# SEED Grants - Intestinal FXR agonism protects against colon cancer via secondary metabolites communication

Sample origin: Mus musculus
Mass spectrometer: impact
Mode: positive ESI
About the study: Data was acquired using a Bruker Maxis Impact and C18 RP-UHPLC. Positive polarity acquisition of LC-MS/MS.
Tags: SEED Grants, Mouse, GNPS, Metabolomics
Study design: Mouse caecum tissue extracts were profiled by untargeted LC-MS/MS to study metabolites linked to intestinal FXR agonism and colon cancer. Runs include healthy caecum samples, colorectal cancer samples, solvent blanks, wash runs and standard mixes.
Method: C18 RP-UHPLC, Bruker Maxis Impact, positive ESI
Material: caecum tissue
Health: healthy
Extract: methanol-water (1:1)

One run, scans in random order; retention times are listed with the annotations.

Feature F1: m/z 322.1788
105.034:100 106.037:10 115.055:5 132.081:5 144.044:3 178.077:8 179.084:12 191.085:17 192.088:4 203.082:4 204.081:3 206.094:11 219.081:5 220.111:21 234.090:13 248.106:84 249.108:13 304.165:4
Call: Ion formula C21H24NO2+; adduct and structure open. Retention 367 s.
Assigned peaks: 105.034 = C7H5O+; 115.055 = C9H7+; 132.081 = C9H10N+; 179.084 = C14H11+; 191.085 = C15H11+; 206.094 = C15H12N+; 219.081 = C16H11O+; 220.111 = C16H14N+; 234.090 = C16H12NO+ loss of C5H12O; 248.106 = C17H14NO+ loss of C4H10O

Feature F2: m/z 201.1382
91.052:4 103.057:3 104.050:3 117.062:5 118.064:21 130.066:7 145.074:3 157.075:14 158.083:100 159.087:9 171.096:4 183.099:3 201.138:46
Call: Likely formula C13H16N2 ([M+H]+, ion C13H17N2+). Class: Azoles. Retention 200 s.
Assigned peaks: 91.052 = C7H7+; 118.064 = C8H8N+ loss of C5H9N; 130.066 = C9H8N+ loss of C4H9N; 157.075 = C10H9N2+ loss of C3H8; 201.138 = precursor
Possible structures for C13H16N2 [M+H]+ (probability): 2-butyl-5-phenyl-1H-imidazole, CCCCc1ncc(-c2ccccc2)[nH]1 (46%); 2-(2-methylpropyl)-5-phenyl-1H-imidazole, CC(C)Cc1ncc(-c2ccccc2)[nH]1 (4%); 2-butan-2-yl-5-phenyl-1H-imidazole, CCC(C)c1ncc(-c2ccccc2)[nH]1 (3%); something else (47%)

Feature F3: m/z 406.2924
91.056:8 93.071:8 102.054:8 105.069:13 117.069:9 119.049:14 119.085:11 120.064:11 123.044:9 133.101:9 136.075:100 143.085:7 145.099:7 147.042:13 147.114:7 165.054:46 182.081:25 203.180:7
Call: Formula C24H39NO4, ion [M+H]+. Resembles Tyr-C15:0 (CCCCCCCCCCCCCCC(=O)NC(Cc1ccc(O)cc1)C(=O)O) but not peak for peak; possibly an isomer. Branching and double-bond position are not determined by this spectrum. (Organic acids and derivatives / Carboxylic acids and derivatives). Retention 424 s.
Assigned peaks: 91.056 = C7H7+; 119.049 = C8H7O+; 123.044 = C7H7O2+; 136.075 = C8H10NO+; 147.042 = C9H7O2+; 165.054 = C9H9O3+; 182.081 = C9H12NO3+

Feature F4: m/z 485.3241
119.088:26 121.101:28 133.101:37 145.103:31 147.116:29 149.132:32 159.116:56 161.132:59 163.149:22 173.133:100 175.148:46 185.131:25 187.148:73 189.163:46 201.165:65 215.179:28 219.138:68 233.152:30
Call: Likely formula C30H44O5 ([M+H]+, ion C30H45O5+). Class: Prenol lipids. Retention 302 s.
Assigned peaks: 121.101 = C9H13+; 133.101 = C10H13+; 147.116 = C11H15+; 149.132 = C11H17+; 159.116 = C12H15+; 161.132 = C12H17+; 163.149 = C12H19+; 173.133 = C13H17+; 175.148 = C13H19+; 185.131 = C14H17+; 187.148 = C14H19+; 189.163 = C14H21+; 201.165 = C15H21+; 215.179 = C16H23+; 219.138 = C14H19O2+; 233.152 = C15H21O2+

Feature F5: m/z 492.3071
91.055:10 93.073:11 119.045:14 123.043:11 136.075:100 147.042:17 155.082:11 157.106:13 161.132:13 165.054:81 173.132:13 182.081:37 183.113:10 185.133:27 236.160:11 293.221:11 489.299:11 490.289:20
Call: Level 3: C31H41NO4 | [M+H]+ | FA 22:6 amide of tyrosine or isomer. Class: N-acyl amide. Retention 434 s.
Assigned peaks: 91.055 = C7H7+; 123.043 = C7H7O2+; 136.075 = C8H10NO+; 147.042 = C9H7O2+; 161.132 = C12H17+; 165.054 = C9H9O3+; 173.132 = C13H17+; 182.081 = C9H12NO3+; 185.133 = C14H17+

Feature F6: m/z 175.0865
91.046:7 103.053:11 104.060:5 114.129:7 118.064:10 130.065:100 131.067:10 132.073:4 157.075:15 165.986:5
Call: Likely formula C10H10N2O ([M+H]+, ion C10H11N2O+). Retention 48 s.
Assigned peaks: 103.053 = C8H7+ loss of C2H4N2O; 118.064 = C8H8N+ loss of C2H3NO; 130.065 = C9H8N+ loss of CH3NO; 157.075 = C10H9N2+ loss of H2O
Possible structures for C10H10N2O [M+H]+ (probability): 2-amino-1-(1H-indol-3-yl)ethanone, NCC(=O)c1c[nH]c2ccccc12 (16%); something else (84%)

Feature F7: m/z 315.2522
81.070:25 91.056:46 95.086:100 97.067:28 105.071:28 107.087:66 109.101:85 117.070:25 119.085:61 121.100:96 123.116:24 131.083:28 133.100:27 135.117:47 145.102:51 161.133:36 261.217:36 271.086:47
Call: Likely formula C18H34O4 ([M+H]+, ion C18H35O4+). Retention 335 s.
Assigned peaks: 81.070 = C6H9+; 95.086 = C7H11+; 105.071 = C8H9+; 109.101 = C8H13+; 117.070 = C9H9+; 119.085 = C9H11+; 121.100 = C9H13+; 123.116 = C9H15+; 133.100 = C10H13+; 135.117 = C10H15+; 145.102 = C11H13+; 161.133 = C12H17+
Possible structures for C18H34O4 [M+H]+ (probability): 18-hydroxy-(9,10)-epoxy-octadecanoate, O=C(O)CCCCCCCC1OC1CCCCCCCCO (11%); something else (89%)

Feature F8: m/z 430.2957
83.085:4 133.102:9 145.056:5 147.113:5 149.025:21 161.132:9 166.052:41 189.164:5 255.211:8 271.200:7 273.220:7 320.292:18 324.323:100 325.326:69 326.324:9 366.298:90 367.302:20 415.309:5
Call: Likely formula C23H43NO4S ([M+H]+, ion C23H44NO4S+). Class: Carboxylic acids and derivatives. Retention 427 s.
Assigned peaks: 83.085 = C6H11+; 133.102 = C10H13+; 149.025 = C5H9O3S+; 161.132 = C12H17+; 166.052 = C5H12NO3S+; 189.164 = C14H21+; 320.292 = C21H38NO+; 324.323 = C21H42NO+; 366.298 = C22H40NO3+ loss of CH4OS

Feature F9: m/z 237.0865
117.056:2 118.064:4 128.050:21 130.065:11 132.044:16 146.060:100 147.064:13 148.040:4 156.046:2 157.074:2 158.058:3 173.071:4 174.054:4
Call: Likely formula C11H12N2O4 ([M+H]+, ion C11H13N2O4+). Retention 23 s.
Assigned peaks: 118.064 = C8H8N+; 128.050 = C9H6N+; 130.065 = C9H8N+; 132.044 = C8H6NO+; 146.060 = C9H8NO+ loss of C2H5NO3; 174.054 = C10H8NO2+ loss of CH5NO2
Possible structures for C11H12N2O4 [M+H]+ (probability): 3-(3-hydroxy-2-oxo-2,3-dihydro-1H-indol-3-yl)-alanine, NC(CC1(O)C(=O)Nc2ccccc21)C(=O)O (31%); O=C(O)C1CC2c3ccccc3N(O)C2(O)N1 (11%); 2-amino-3-(3,4-dihydroxyindol-3-yl)propanoic acid, NC(CC1(O)C=Nc2cccc(O)c21)C(=O)O (4%); something else (54%)

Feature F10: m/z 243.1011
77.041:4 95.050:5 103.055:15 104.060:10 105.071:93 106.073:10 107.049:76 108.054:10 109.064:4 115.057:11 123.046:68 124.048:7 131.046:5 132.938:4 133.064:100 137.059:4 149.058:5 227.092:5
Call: Tentative: Equol (C15H14O3, [M+H]+), Oc1ccc(C2COc3cc(O)ccc3C2)cc1, or a close isomer. (Phenylpropanoids and polyketides / Isoflavonoids). Retention 263 s.
Assigned peaks: 95.050 = C6H7O+; 103.055 = C8H7+; 105.071 = C8H9+; 107.049 = C7H7O+; 133.064 = C9H9O+; 149.058 = C9H9O2+ loss of C6H6O

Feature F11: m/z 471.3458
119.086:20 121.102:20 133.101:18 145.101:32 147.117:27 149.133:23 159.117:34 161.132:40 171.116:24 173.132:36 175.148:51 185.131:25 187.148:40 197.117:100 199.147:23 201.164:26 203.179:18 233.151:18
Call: Likely formula C30H46O4 ([M+H]+, ion C30H47O4+). Class: Prenol lipids. Retention 339 s.
Assigned peaks: 119.086 = C9H11+; 121.102 = C9H13+; 133.101 = C10H13+; 145.101 = C11H13+; 147.117 = C11H15+; 149.133 = C11H17+; 159.117 = C12H15+; 161.132 = C12H17+; 171.116 = C13H15+; 173.132 = C13H17+; 175.148 = C13H19+; 185.131 = C14H17+; 187.148 = C14H19+; 197.117 = C11H17O3+; 199.147 = C15H19+; 201.164 = C15H21+; 203.179 = C15H23+; 233.151 = C15H21O2+

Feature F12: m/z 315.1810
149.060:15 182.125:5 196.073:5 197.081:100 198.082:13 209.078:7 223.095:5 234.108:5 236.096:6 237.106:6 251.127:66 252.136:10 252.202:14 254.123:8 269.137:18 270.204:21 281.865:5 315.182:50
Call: Best structure, with high confidence: Resiquimod, CCOCc1nc2c(=N)[nH]c3ccccc3c2n1CC(C)(C)O (C17H22N4O2, [M+H]+). Class: Quinolines and derivatives. Retention 198 s.
Assigned peaks: 149.060 = C9H9O2+; 197.081 = C11H9N4+; 251.127 = C15H15N4+ loss of C2H8O2; 269.137 = C15H17N4O+ loss of C2H6O; 315.182 = precursor
Possible structures for C17H22N4O2 [M+H]+ (probability): Resiquimod, CCOCc1nc2c(=N)[nH]c3ccccc3c2n1CC(C)(C)O (100%); something else (0%)

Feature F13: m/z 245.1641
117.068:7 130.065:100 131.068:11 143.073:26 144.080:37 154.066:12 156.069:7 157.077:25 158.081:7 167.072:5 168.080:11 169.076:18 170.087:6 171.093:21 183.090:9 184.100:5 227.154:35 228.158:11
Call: Likely formula C15H20N2O ([M+H]+, ion C15H21N2O+). Retention 221 s.
Assigned peaks: 117.068 = C9H9+; 130.065 = C9H8N+; 144.080 = C10H10N+; 157.077 = C10H9N2+ loss of C5H12O; 168.080 = C12H10N+ loss of C3H11NO; 171.093 = C11H11N2+ loss of C4H10O; 183.090 = C12H11N2+ loss of C3H10O; 227.154 = C15H19N2+ loss of H2O

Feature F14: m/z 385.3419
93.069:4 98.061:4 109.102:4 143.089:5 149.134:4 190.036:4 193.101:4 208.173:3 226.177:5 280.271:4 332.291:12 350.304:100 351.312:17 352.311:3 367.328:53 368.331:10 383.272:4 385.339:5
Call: Ion formula C22H45N2O3+; adduct and structure open. Retention 309 s.
Assigned peaks: 109.102 = C8H13+; 332.291 = C22H38NO+ loss of 2 H2O + NH3; 350.304 = C22H40NO2+ loss of H2O + NH3; 367.328 = C22H43N2O2+ loss of H2O; 385.339 = precursor

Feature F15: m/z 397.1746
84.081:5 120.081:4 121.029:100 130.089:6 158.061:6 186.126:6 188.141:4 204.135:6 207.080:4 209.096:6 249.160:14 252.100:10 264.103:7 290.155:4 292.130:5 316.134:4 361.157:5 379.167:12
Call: Tentative composition C22H25N2O5+. Retention 186 s.
Assigned peaks: 84.081 = C5H10N+; 121.029 = C7H5O2+; 158.061 = C10H8NO+; 186.126 = C13H16N+; 209.096 = C15H13O+; 249.160 = C14H21N2O2+; 252.100 = C16H14NO2+; 264.103 = C17H14NO2+; 361.157 = C22H21N2O3+ loss of 2 H2O; 379.167 = C22H23N2O4+ loss of H2O

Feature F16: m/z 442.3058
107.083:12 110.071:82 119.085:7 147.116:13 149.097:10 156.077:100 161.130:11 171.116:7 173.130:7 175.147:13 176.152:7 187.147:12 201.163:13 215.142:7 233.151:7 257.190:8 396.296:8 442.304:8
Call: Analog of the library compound (CC12CCC(O)CC1=CCC1C2CCC2(C)C(NC(Cc3cnc[nH]3)C(=O)O)CCC12); mass difference +14.0157, +CH2. So [M+H]+ of C26H39N3O3. Treat the relationship as a lead only. Retention 361 s.
Assigned peaks: 107.083 = C3H11N2O2+; 110.071 = C5H8N3+; 119.085 = C9H11+; 147.116 = C11H15+; 156.077 = C6H10N3O2+; 161.130 = C12H17+; 171.116 = C13H15+; 173.130 = C13H17+; 175.147 = C13H19+; 187.147 = C14H19+; 201.163 = C15H21+; 396.296 = C25H38N3O+ loss of CH2O2; 442.304 = precursor

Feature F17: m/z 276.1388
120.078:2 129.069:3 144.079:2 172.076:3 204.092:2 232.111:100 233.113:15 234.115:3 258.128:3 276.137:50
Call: Ion formula C19H18NO+; adduct and structure open. Retention 228 s.
Assigned peaks: 232.111 = C17H14N+ loss of C2H4O; 276.137 = precursor
Possible structures for C19H18NO [M]+ (probability): OCC[n+]1ccc(-c2ccccc2)cc1-c1ccccc1 (in silico) (11%); OCC[n+]1cc(-c2ccccc2)cc(-c2ccccc2)c1 (in silico) (3%); something else (86%)

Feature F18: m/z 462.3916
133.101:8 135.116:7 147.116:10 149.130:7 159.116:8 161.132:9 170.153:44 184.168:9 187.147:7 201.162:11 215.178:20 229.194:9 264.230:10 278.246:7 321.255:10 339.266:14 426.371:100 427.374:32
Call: Likely formula C29H51NO3 ([M+H]+, ion C29H52NO3+). Class: Steroids and steroid derivatives. Retention 407 s.
Assigned peaks: 133.101 = C10H13+; 135.116 = C10H15+; 147.116 = C11H15+; 149.130 = C11H17+; 159.116 = C12H15+; 161.132 = C12H17+; 170.153 = C10H20NO+; 184.168 = C11H22NO+; 187.147 = C14H19+; 201.162 = C15H21+; 215.178 = C16H23+; 229.194 = C17H25+; 264.230 = C17H30NO+; 278.246 = C18H32NO+; 426.371 = C29H48NO+ loss of 2 H2O

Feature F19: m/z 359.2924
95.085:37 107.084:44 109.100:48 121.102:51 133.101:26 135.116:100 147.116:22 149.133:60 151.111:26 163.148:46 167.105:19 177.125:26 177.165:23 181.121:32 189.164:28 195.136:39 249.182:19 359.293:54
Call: Level 2: Lithocholic acid | C24H40O3 | [M+H-H2O]+ | CC(CCC(=O)O)C1CCC2C3CCC4CC(O)CCC4(C)C3CCC12C. Class: Lipids and lipid-like molecules > Steroids and steroid derivatives. Retention 414 s.
Assigned peaks: 95.085 = C7H11+; 107.084 = C8H11+; 109.100 = C8H13+; 121.102 = C9H13+; 133.101 = C10H13+; 135.116 = C10H15+; 147.116 = C11H15+; 149.133 = C11H17+; 151.111 = C10H15O+; 163.148 = C12H19+; 167.105 = C10H15O2+; 177.165 = C13H21+; 181.121 = C11H17O2+; 189.164 = C14H21+; 195.136 = C12H19O2+; 249.182 = C16H25O2+; 359.293 = precursor

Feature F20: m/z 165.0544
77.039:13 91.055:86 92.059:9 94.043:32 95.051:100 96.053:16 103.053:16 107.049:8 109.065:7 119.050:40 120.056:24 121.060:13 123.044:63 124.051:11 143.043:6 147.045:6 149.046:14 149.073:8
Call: Ion formula C9H9O3+; adduct and structure open. Retention 20 s.
Assigned peaks: 77.039 = C6H5+ loss of C3H4O3; 91.055 = C7H7+ loss of C2H2O3; 95.051 = C6H7O+ loss of C3H2O2; 103.053 = C8H7+ loss of CH2O3; 107.049 = C7H7O+ loss of C2H2O2; 109.065 = C7H9O+ loss of C2O2; 119.050 = C8H7O+ loss of CH2O2; 123.044 = C7H7O2+ loss of C2H2O; 147.045 = C9H7O2+ loss of H2O

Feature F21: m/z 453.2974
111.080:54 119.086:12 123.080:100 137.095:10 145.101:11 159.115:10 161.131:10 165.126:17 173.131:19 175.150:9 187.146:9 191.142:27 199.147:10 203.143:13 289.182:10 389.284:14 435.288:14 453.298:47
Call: Ion formula C29H41O4+; adduct and structure open. Retention 410 s.
Assigned peaks: 111.080 = C7H11O+; 119.086 = C9H11+; 123.080 = C8H11O+; 137.095 = C9H13O+; 145.101 = C11H13+; 159.115 = C12H15+; 161.131 = C12H17+; 165.126 = C11H17O+; 173.131 = C13H17+; 187.146 = C14H19+; 191.142 = C13H19O+; 199.147 = C15H19+; 203.143 = C14H19O+; 289.182 = C18H25O3+; 389.284 = C28H37O+ loss of CH2O2 + H2O; 435.288 = C29H39O3+ loss of H2O; 453.298 = precursor

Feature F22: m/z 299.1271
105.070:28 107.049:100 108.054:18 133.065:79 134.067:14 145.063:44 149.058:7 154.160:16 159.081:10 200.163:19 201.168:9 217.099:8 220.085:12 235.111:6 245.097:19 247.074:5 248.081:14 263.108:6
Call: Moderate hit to Enterolactone, O=C1OCC(Cc2cccc(O)c2)C1Cc1cccc(O)c1; C18H18O4 as [M+H]+. The formula is firmer than the structure. Belongs to Lignans, neolignans and related compounds > Furanoid lignans. Retention 267 s.
Assigned peaks: 105.070 = C8H9+; 107.049 = C7H7O+; 133.065 = C9H9O+; 145.063 = C10H9O+; 149.058 = C9H9O2+; 159.081 = C11H11O+; 217.099 = C17H13+ loss of CH6O4; 235.111 = C17H15O+ loss of CH2O2 + H2O; 245.097 = C18H13O+ loss of 3 H2O; 263.108 = C18H15O2+ loss of 2 H2O

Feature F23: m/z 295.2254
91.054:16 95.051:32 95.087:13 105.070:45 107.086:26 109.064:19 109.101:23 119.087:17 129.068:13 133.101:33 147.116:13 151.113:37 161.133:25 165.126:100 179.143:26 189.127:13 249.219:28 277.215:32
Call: Ion formula C18H31O3+; adduct and structure open. Class: Fatty Acyls. Retention 403 s.
Assigned peaks: 91.054 = C7H7+; 95.051 = C6H7O+; 95.087 = C7H11+; 105.070 = C8H9+; 107.086 = C8H11+; 109.064 = C7H9O+; 109.101 = C8H13+; 129.068 = C10H9+; 133.101 = C10H13+; 147.116 = C11H15+; 151.113 = C10H15O+; 161.133 = C12H17+; 165.126 = C11H17O+; 179.143 = C12H19O+; 249.219 = C17H29O+ loss of CH2O2; 277.215 = C18H29O2+ loss of H2O

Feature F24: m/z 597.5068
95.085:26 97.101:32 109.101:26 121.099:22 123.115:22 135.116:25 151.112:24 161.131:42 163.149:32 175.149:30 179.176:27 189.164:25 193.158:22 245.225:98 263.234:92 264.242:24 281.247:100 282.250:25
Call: Ion formula C36H69O6+; adduct and structure open. Class: Fatty Acyls. Retention 398 s.
Assigned peaks: 95.085 = C7H11+; 97.101 = C7H13+; 109.101 = C8H13+; 121.099 = C9H13+; 123.115 = C9H15+; 135.116 = C10H15+; 151.112 = C10H15O+; 161.131 = C12H17+; 163.149 = C12H19+; 175.149 = C13H19+; 189.164 = C14H21+; 193.158 = C13H21O+; 245.225 = C18H29+; 263.234 = C18H31O+; 281.247 = C18H33O2+
